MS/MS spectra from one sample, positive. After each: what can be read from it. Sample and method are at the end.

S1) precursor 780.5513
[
(109.0989,8)
(124.9967,7)
(166.0609,5)
(184.0737,100)
(185.0693,7)
(207.0992,6) (C10H16NaO3+)
(495.3851,6)
(780.5496,12) (precursor)
]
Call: The ion is C42H80NNaO8P+. Another ion of the same compound would help confirm this. (p = 0.93). It comes off at 621 s.

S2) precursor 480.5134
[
(116.1065,4) (C6H14NO+)
(172.1716,4)
(214.2530,2) (C14H32N+)
(228.2317,9) (C14H30NO+)
(256.2624,21) (C16H34NO+)
(257.2628,5)
(270.2767,3)
(480.5134,100) (precursor)
]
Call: C32H66NO+; most likely C32H65NO as [M+H]+. No structure assigned. (p = 0.94). It comes off at 665 s.
Ranked candidates for C32H65NO [M+H]+: N-octadecyltetradecanamide, CCCCCCCCCCCCCCCCCCNC(=O)CCCCCCCCCCCCC, p=0.46 | N-hexadecylhexadecanamide, CCCCCCCCCCCCCCCCNC(=O)CCCCCCCCCCCCCCC, p=0.17 | other, p=0.37

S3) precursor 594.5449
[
(151.1475,9) (C11H19+)
(163.1477,11) (C12H19+)
(167.1434,9) (C11H19O+)
(179.1407,9)
(185.1533,9) (C11H21O2+)
(191.1784,11) (C14H23+)
(245.2265,11) (C18H29+)
(247.2424,11) (C18H31+)
(263.2374,11) (C18H31O+)
(265.2539,17) (C18H33O+)
(266.2538,14)
(297.2786,100) (C19H37O2+)
(297.3393,9)
(298.2822,22)
]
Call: C37H72NO4+; most likely C37H68O4 as [M+NH4]+. No structure assigned. (p = 0.90). It comes off at 691 s.
Ranked candidates for C37H68O4 [M+NH4]+: methyl (Z,12R)-12-[(Z)-octadec-9-enoyl]oxyoctadec-9-enoate, CCCCCCCCC=CCCCCCCCC(=O)OC(CC=CCCCCCCCC(=O)OC)CCCCCC, p=0.25 | 9-[(9Z,12Z)-octadeca-9,12-dienoyl]oxynonadecanoic acid, CCCCCC=CCC=CCCCCCCCC(=O)OC(CCCCCCCCCC)CCCCCCCC(=O)O, p=0.08 | other, p=0.67

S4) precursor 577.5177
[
(95.0861,12) (C7H11+)
(121.1021,12)
(133.0999,13)
(147.1154,12)
(149.1333,17) (C11H17+)
(163.1495,14)
(175.1465,12)
(245.2257,47) (C18H29+)
(246.2320,15)
(263.2369,100) (C18H31O+)
(264.2400,22)
(295.2616,42) (C19H35O2+)
(297.2773,24) (C19H37O2+)
(574.4868,17)
]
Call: The ion is C37H69O4+. Likely class: Fatty Acyls. (p = 0.99). It comes off at 718 s.

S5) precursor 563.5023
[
(121.0999,19)
(135.1179,23)
(149.1322,19) (C11H17+)
(161.1330,22) (C12H17+)
(165.1281,23) (C11H17O+)
(179.1431,18) (C12H19O+)
(245.2250,46) (C18H29+)
(247.2430,26) (C18H31+)
(263.2373,89) (C18H31O+)
(264.2388,19)
(265.2522,100) (C18H33O+)
(281.2483,21) (C18H33O2+)
(283.2631,49) (C18H35O2+)
(529.5007,23)
]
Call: The ion is C36H67O4+. Likely class: Fatty Acyls. (p = 1.00). It comes off at 743 s.

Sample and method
Acquired on: maXis
Study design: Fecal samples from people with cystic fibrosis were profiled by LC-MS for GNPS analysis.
Sample metadata: run type: blank
Data set: CF Fecal study
Repository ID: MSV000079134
